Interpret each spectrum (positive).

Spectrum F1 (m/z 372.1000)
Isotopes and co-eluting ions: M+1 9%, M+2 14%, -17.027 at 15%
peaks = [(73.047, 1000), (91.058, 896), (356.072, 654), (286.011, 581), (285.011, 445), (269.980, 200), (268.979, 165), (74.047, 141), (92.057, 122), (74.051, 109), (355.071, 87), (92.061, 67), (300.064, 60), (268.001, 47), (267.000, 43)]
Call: No confident match or formula. tR 2.5 min. Collision energy 35.

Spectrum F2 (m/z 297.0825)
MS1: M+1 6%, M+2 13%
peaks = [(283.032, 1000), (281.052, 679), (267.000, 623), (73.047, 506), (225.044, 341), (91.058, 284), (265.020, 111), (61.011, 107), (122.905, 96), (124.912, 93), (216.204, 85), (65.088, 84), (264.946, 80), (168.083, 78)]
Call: No annotation. tR 2.5 min. Collision energy 35.

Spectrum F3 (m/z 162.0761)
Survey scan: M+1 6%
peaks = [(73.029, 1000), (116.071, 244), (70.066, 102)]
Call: Composition C6H12NO4+; not identified further. tR 2.5 min. Collision energy 35.
Annotated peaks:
- 116.071 = C5H10NO2+ (CH2O2 lost)
- 73.029 = C3H5O2+ (C3H7NO2 lost)
- 70.066 = C4H8N+ (C2H4O4 lost)

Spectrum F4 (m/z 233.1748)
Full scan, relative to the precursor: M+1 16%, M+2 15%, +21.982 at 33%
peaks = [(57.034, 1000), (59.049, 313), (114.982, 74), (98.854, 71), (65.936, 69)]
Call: Composition C12H25O4+; not identified further. tR 2.5 min. Collision energy 35.
Annotated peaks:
- 59.049 = C3H7O+
- 57.034 = C3H5O+
Ranked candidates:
- CC=COC(C)COCC(C)OCC(C)O as [M+H]+ (in silico): 0.06
- Tetrapropylene glycol, CC(O)COC(C)COC(C)COC(C)CO as [M+H-H2O]+: 0.06
- 3-[3-(3-prop-2-enoxypropoxy)propoxy]propan-1-ol, C=CCOCCCOCCCOCCCO as [M+H]+: 0.04
- not listed: 0.84

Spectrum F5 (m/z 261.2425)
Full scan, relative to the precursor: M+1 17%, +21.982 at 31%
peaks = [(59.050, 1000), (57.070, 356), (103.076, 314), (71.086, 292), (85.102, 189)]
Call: C15H33O3+; most likely C15H32O3 as [M+H]+. No structure assigned. Class: Organooxygen compounds. tR 2.5 min. Collision energy 35.
Annotated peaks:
- 103.076 = C5H11O2+
- 85.102 = C6H13+
- 71.086 = C5H11+
- 59.050 = C3H7O+
- 57.070 = C4H9+
Ranked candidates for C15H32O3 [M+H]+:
- 1-[2-(2-methoxyethoxy)ethoxy]decane, CCCCCCCCCCOCCOCCOC: 0.45
- not listed: 0.55

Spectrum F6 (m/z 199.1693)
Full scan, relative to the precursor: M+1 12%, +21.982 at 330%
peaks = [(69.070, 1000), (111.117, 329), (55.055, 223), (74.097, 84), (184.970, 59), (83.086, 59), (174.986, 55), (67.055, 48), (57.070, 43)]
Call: Composition C12H23O2+; not identified further. tR 2.5 min. Collision energy 35.
Annotated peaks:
- 111.117 = C8H15+ (C4H8O2 lost)
- 83.086 = C6H11+
- 69.070 = C5H9+
- 67.055 = C5H7+
- 57.070 = C4H9+
- 55.055 = C4H7+

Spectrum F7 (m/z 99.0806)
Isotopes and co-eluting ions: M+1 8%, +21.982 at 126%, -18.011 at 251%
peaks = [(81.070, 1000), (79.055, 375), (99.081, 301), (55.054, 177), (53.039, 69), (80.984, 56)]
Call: C6H11O+; most likely C6H10O as [M+H]+. No structure assigned. tR 2.5 min. Collision energy 35.
Annotated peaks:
- 99.081 = precursor
- 81.070 = C6H9+ (H2O lost)
- 55.054 = C4H7+ (C2H4O lost)
- 53.039 = C4H5+ (C2H6O lost)
Ranked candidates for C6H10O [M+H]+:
- Cyclohexanone, O=C1CCCCC1: 0.21
- 3-methylcyclopentanone, CC1CCC(=O)C1: 0.08
- 4-hexen-3-one, CC=CC(=O)CC: 0.07
- not listed: 0.64

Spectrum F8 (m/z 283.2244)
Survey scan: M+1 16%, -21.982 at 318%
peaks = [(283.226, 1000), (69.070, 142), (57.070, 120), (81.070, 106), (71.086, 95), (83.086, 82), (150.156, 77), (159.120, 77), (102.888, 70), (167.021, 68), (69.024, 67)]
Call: C15H32NaO3+; most likely C15H32O3 as [M+Na]+. No structure assigned. Class: Organooxygen compounds. This ion alone may not settle the call. tR 2.5 min. Collision energy 35.
Annotated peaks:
- 283.226 = precursor
- 83.086 = C6H11+
- 81.070 = C6H9+
- 71.086 = C5H11+
- 69.070 = C5H9+
- 57.070 = C4H9+

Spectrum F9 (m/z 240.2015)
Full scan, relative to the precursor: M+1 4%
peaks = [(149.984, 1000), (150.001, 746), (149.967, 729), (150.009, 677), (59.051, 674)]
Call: Not annotated. tR 2.6 min. Collision energy 35.

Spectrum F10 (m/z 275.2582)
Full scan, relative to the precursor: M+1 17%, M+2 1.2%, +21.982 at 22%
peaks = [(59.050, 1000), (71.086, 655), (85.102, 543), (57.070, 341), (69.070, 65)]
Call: C16H35O3+; most likely C16H34O3 as [M+H]+. No structure assigned. tR 2.6 min. Collision energy 35.
Annotated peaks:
- 85.102 = C6H13+
- 71.086 = C5H11+
- 69.070 = C5H9+
- 59.050 = C3H7O+
- 57.070 = C4H9+
Ranked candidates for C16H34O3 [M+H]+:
- 1-(1-decoxypropan-2-yloxy)propan-2-ol, CCCCCCCCCCOCC(C)OCC(C)O: 0.11
- CC(C)CCCC(C)CCOCC(C)OCC(C)O (in silico): 0.08
- not listed: 0.81

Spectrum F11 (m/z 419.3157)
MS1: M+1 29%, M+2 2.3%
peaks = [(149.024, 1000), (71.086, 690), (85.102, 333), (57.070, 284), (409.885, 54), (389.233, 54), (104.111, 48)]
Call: Level 4: C26H42O4 | [M+H]+. tR 2.6 min. Collision energy 35.
Annotated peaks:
- 149.024 = C8H5O3+
- 85.102 = C6H13+
- 71.086 = C5H11+
- 57.070 = C4H9+

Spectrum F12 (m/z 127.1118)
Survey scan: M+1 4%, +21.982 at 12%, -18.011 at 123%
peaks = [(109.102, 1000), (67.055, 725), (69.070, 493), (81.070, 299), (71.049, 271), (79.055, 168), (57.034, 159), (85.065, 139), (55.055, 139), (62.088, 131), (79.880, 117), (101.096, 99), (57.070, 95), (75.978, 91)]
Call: C8H15O+; most likely C8H14O as [M+H]+. No structure assigned. tR 2.6 min. Collision energy 35.
Annotated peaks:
- 109.102 = C8H13+ (H2O lost)
- 101.096 = C6H13O+ (C2H2 lost)
- 85.065 = C5H9O+ (C3H6 lost)
- 81.070 = C6H9+ (C2H6O lost)
- 79.055 = C6H7+ (C2H8O lost)
- 71.049 = C4H7O+ (C4H8 lost)
- 69.070 = C5H9+ (C3H6O lost)
- 67.055 = C5H7+ (C3H8O lost)
- 57.070 = C4H9+ (C4H6O lost)
- 57.034 = C3H5O+ (C5H10 lost)
- 55.055 = C4H7+ (C4H8O lost)

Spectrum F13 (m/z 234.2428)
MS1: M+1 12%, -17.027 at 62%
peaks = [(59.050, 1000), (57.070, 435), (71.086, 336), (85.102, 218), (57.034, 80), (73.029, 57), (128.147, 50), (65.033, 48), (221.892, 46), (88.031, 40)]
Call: C13H32NO2+; most likely C13H28O2 as [M+NH4]+. No structure assigned. Class: Organooxygen compounds. tR 2.6 min. Collision energy 35.
Annotated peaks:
- 85.102 = C6H13+
- 71.086 = C5H11+
- 59.050 = C3H7O+
- 57.070 = C4H9+
- 57.034 = C3H5O+

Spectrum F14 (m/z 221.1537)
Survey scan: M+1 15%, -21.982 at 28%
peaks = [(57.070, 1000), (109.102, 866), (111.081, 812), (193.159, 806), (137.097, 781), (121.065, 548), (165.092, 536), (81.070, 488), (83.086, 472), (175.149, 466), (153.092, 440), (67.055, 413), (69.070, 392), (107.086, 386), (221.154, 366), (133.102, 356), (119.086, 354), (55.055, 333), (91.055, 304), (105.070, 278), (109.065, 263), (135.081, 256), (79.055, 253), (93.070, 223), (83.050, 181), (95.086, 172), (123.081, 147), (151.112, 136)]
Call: Composition C14H21O2+; not identified further. tR 2.6 min. Collision energy 35.
Annotated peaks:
- 221.154 = precursor
- 193.159 = C13H21O+ (CO lost)
- 175.149 = C13H19+ (CH2O2 lost)
- 165.092 = C10H13O2+ (C4H8 lost)
- 153.092 = C9H13O2+ (C5H8 lost)
- 151.112 = C10H15O+ (C4H6O lost)
- 137.097 = C9H13O+ (C5H8O lost)
- 135.081 = C9H11O+ (C5H10O lost)
- 133.102 = C10H13+ (C4H8O2 lost)
- 123.081 = C8H11O+ (C6H10O lost)
- 121.065 = C8H9O+
- 119.086 = C9H11+
- 111.081 = C7H11O+
- 109.102 = C8H13+
- 109.065 = C7H9O+
- 107.086 = C8H11+
- 105.070 = C8H9+
- 95.086 = C7H11+
- 93.070 = C7H9+
- 91.055 = C7H7+
- 83.086 = C6H11+
- 83.050 = C5H7O+
- 81.070 = C6H9+
- 79.055 = C6H7+
- 69.070 = C5H9+
- 67.055 = C5H7+
- 57.070 = C4H9+
- 55.055 = C4H7+

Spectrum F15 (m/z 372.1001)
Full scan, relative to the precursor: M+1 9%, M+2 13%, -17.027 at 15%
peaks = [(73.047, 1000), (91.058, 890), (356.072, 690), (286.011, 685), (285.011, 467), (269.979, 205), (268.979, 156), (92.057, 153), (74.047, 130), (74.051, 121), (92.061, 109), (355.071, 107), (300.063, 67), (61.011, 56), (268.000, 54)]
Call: No annotation. tR 2.6 min. Collision energy 35.

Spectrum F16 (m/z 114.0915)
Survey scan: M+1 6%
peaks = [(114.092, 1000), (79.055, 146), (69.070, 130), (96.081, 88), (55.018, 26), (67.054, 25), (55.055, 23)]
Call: Composition C6H12NO+; not identified further. tR 2.6 min. Collision energy 35.
Annotated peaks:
- 114.092 = precursor
- 96.081 = C6H10N+ (H2O lost)
- 79.055 = C6H7+ (H2O + NH3 lost)
- 69.070 = C5H9+ (CH3NO lost)
- 67.054 = C5H7+ (CH5NO lost)
- 55.055 = C4H7+ (C2H5NO lost)
- 55.018 = C3H3O+ (C3H9N lost)

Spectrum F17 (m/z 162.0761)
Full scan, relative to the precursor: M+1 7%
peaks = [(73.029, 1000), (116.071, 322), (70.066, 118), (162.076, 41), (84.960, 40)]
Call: Composition C6H12NO4+; not identified further. tR 2.6 min. Collision energy 35.
Annotated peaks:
- 162.076 = precursor
- 116.071 = C5H10NO2+ (CH2O2 lost)
- 73.029 = C3H5O2+ (C3H7NO2 lost)
- 70.066 = C4H8N+ (C2H4O4 lost)

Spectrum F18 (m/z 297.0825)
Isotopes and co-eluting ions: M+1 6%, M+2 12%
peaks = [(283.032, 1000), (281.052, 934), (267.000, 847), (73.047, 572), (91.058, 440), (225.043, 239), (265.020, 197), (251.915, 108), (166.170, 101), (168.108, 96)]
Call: Unassigned. tR 2.6 min. Collision energy 35.

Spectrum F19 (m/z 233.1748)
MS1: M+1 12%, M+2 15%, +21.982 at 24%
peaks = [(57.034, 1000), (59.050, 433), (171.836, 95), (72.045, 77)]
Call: Composition C12H25O4+; not identified further. tR 2.6 min. Collision energy 35.
Annotated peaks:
- 59.050 = C3H7O+
- 57.034 = C3H5O+
Ranked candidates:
- 3-[3-(3-prop-2-enoxypropoxy)propoxy]propan-1-ol, C=CCOCCCOCCCOCCCO as [M+H]+: 0.06
- Tetrapropylene glycol, CC(O)COC(C)COC(C)COC(C)CO as [M+H-H2O]+: 0.05
- not listed: 0.89

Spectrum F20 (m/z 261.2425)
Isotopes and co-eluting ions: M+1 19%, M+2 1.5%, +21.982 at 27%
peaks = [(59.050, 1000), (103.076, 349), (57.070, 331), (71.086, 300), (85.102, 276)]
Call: C15H33O3+; most likely C15H32O3 as [M+H]+. No structure assigned. Class: Organooxygen compounds. tR 2.6 min. Collision energy 35.
Annotated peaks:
- 103.076 = C5H11O2+
- 85.102 = C6H13+
- 71.086 = C5H11+
- 59.050 = C3H7O+
- 57.070 = C4H9+
Ranked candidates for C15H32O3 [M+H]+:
- 1-[2-(2-methoxyethoxy)ethoxy]decane, CCCCCCCCCCOCCOCCOC: 0.45
- not listed: 0.55

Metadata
Organism: Vibrio cholerae
Instrument: Thermo Fusion Orbitrap
Sample: method: rp pos; material: bacterial cells; strain: N16961 background; factor: mutanat; sample source: Bacterial origin
Title: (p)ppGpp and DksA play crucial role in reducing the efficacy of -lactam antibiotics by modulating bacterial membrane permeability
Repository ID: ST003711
